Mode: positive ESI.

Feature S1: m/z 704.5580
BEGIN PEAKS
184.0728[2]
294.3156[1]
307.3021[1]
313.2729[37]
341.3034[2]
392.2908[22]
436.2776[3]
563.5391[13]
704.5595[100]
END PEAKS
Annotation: Fragment formulas: 563.5391 C37H71O3+, 392.2908 C20H43NO4P+, 341.3034 C21H41O3+, 313.2729 C19H37O3+. C39H79NO7P+; most likely C39H78NO7P as [M+H]+. No structure assigned. Likely class: Glycerophospholipids. RT 460 s.

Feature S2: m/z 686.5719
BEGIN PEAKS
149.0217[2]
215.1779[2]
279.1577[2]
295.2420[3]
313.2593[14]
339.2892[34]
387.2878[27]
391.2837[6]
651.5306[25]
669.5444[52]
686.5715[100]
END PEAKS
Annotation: Assigned ions: 669.5444 C43H73O5+, 651.5306 C43H71O4+, 387.2878 C25H39O3+, 339.2892 C21H39O3+. Composition C43H76NO5+; not identified further. Likely class: Glycerolipids. RT 462 s.

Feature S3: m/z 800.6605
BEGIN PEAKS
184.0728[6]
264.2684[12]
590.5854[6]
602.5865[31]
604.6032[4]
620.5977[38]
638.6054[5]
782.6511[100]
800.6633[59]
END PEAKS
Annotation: C46H90NO9+; most likely C46H89NO9 as [M+H]+. No structure assigned. Likely class: Fatty Acyls. RT 463 s.

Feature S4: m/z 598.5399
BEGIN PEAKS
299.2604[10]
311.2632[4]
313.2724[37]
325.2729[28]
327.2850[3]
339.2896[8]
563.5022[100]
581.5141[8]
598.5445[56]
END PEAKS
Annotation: Peaks explained: 563.5022 C36H67O4+, 313.2724 C19H37O3+. [M+NH4]+ of DG 16:0_17:1, C36H68O5 (rule-based lipid annotation). RT 464 s.

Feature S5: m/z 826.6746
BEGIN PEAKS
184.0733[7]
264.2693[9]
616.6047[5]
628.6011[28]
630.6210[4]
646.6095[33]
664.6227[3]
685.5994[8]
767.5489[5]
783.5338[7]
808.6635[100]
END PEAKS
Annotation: Peaks explained: 808.6635 C48H90NO8+, 685.5994 C41H81O7+, 646.6095 C42H80NO3+, 628.6011 C42H78NO2+, 616.6047 C41H78NO2+, 264.2693 C18H34N+. C48H92NO9+; most likely C48H91NO9 as [M+H]+. No structure assigned. RT 465 s.

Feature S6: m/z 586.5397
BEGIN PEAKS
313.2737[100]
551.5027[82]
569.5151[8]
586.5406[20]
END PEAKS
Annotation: Lipid: DG 16:0_16:0 (C35H68O5, [M+NH4]+). RT 469 s.

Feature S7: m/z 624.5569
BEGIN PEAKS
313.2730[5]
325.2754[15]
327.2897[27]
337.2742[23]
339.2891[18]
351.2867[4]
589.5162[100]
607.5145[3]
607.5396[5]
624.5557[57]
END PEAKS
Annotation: [M+NH4]+ of DG 35:2, C38H70O5 (rule-based lipid annotation). Sum composition; the individual chains are not resolved. RT 469 s.

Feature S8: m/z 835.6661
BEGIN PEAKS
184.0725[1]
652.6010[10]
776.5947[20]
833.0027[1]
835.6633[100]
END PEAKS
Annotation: [M+Na]+ of SM 42:2;O2, C47H93N2O6P. RT 470 s.

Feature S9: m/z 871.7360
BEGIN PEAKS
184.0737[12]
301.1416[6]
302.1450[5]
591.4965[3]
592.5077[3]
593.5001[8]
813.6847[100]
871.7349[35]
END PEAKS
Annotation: No annotation. RT 471 s.

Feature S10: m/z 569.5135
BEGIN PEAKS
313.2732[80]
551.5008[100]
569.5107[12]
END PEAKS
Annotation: Fragment formulas: 551.5008 C35H67O4+, 313.2732 C19H37O3+. Best ion formula, uncertain: C35H69O5+. RT 472 s.

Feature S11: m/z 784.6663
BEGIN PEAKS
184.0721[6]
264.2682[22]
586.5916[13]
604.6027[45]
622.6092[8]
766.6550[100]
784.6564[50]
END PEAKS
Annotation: C46H90NO8+; most likely C46H89NO8 as [M+H]+. No structure assigned. Likely class: Sphingolipids. RT 473 s.

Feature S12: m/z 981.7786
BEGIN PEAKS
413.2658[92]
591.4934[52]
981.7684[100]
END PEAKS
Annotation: Unknown. RT 473 s.

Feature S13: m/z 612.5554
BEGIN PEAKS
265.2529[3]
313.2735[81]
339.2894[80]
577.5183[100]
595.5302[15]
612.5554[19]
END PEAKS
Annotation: Main product ions: 595.5302 C37H71O5+, 577.5183 C37H69O4+, 339.2894 C21H39O3+, 313.2735 C19H37O3+. DG 16:0_18:1, C37H70O5, [M+NH4]+; diacylglycerol by its class-specific fragments. RT 474 s.

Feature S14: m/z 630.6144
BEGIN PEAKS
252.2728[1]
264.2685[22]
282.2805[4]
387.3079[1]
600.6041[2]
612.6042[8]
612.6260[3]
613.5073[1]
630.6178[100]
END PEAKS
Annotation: C42H80NO2+; most likely C42H81NO3 as [M+H-H2O]+. No structure assigned. Likely class: Sphingolipids. RT 474 s.

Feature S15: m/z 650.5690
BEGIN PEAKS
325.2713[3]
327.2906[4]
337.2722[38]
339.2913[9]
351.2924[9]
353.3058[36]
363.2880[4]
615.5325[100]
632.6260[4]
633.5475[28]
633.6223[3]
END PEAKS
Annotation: [M+NH4]+ of DG 18:2_19:1, C40H72O5 (rule-based lipid annotation). Chain lengths come from the fragments; sn-positions and double-bond positions are open. RT 475 s.

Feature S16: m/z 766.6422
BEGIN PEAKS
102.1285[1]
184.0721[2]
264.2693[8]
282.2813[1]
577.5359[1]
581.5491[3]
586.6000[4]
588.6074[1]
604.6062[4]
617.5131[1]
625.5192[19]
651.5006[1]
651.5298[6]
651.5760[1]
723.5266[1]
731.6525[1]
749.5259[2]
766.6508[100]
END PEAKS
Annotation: No annotation. RT 475 s.

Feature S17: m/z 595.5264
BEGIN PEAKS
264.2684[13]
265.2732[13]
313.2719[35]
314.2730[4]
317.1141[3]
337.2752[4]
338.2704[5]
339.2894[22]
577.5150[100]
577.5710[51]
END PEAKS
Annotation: C37H71O5+; most likely C37H70O5 as [M+H]+. No structure assigned. Likely class: Glycerolipids. RT 479 s.

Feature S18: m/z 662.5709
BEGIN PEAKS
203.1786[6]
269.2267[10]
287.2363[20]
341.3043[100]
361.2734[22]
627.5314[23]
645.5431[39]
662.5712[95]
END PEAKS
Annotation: Main product ions: 645.5431 C41H73O5+, 341.3043 C21H41O3+. Level 3: DG 18:0_20:4 | C41H72O5 | [M+NH4]+. RT 485 s.

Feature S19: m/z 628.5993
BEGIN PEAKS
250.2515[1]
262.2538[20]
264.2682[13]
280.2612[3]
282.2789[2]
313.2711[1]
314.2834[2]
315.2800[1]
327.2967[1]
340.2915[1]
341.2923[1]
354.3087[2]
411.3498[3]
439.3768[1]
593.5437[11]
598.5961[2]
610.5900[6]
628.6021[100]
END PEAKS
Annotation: Composition C42H78NO2+; not identified further. RT 487 s.

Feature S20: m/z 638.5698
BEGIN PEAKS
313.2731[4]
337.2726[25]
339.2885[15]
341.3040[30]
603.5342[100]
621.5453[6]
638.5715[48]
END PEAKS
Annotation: [M+NH4]+ of DG 36:2, C39H72O5 (rule-based lipid annotation). RT 488 s.

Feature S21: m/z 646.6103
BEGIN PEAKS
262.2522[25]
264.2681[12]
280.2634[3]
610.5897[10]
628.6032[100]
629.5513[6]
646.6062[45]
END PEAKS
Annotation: C42H80NO3+; most likely C42H79NO3 as [M+H]+. No structure assigned. Likely class: Sphingolipids. RT 488 s.

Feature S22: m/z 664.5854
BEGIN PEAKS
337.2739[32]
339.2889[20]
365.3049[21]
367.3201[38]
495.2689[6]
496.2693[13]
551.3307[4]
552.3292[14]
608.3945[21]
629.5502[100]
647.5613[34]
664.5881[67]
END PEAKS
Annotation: Fragments are those of a diacylglycerol. Mass fits DG 38:3, C41H74O5, as [M+NH4]+. RT 488 s.

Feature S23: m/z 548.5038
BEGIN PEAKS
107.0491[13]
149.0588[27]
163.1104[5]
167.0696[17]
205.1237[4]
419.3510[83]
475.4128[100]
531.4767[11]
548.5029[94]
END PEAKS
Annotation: Composition C35H66NO3+; not identified further. Likely class: Fatty Acyls. RT 490 s.

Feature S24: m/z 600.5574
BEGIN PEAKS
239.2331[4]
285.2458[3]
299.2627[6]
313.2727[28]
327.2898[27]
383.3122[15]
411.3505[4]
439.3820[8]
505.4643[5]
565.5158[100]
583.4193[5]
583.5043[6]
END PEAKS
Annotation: Main product ions: 565.5158 C36H69O4+, 327.2898 C20H39O3+, 313.2727 C19H37O3+. diacylglycerol; DG 16:0_17:0; C36H70O5; [M+NH4]+. RT 490 s.

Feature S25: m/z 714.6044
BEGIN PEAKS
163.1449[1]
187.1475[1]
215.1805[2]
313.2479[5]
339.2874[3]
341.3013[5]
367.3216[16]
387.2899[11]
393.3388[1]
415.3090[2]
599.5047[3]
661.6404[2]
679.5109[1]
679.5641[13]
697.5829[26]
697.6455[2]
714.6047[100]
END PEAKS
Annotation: Fragments are those of a diacylglycerol. Mass fits DG 20:1_22:5, C45H76O5, as [M+NH4]+. RT 490 s.

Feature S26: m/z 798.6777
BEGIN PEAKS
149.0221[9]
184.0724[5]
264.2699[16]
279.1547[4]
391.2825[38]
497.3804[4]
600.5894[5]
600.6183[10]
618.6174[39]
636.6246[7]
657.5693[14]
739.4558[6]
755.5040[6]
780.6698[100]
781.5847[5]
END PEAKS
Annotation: Peaks explained: 780.6698 C47H90NO7+, 657.5693 C39H77O7+, 636.6246 C41H82NO3+, 618.6174 C41H80NO2+, 391.2825 C24H39O4+, 264.2699 C18H34N+. C47H92NO8+; most likely C47H91NO8 as [M+H]+. No structure assigned. Likely class: Sphingolipids. RT 491 s.

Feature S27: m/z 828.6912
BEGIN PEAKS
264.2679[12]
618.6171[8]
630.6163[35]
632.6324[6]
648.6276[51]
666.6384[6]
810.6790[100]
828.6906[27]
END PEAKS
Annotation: Peaks explained: 810.6790 C48H92NO8+, 648.6276 C42H82NO3+, 630.6163 C42H80NO2+, 264.2679 C18H34N+. C48H94NO9+; most likely C48H93NO9 as [M+H]+. No structure assigned. Likely class: Sphingolipids. RT 491 s.

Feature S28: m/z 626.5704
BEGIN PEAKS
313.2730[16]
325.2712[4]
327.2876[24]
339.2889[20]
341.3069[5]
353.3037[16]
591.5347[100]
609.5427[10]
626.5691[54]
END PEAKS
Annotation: [M+NH4]+ of DG 35:1, C38H72O5 (rule-based lipid annotation). RT 492 s.

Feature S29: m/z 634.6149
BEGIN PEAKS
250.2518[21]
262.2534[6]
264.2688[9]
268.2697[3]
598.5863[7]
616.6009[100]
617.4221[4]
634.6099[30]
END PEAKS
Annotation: C41H80NO3+; most likely C41H79NO3 as [M+H]+. No structure assigned. RT 494 s.

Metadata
Source: Mus musculus
This injection: health: muscular dystrophy model; method: positive mode; genotype: mdx/mTR mutant; material: tibialis anterior skeletal muscle
Data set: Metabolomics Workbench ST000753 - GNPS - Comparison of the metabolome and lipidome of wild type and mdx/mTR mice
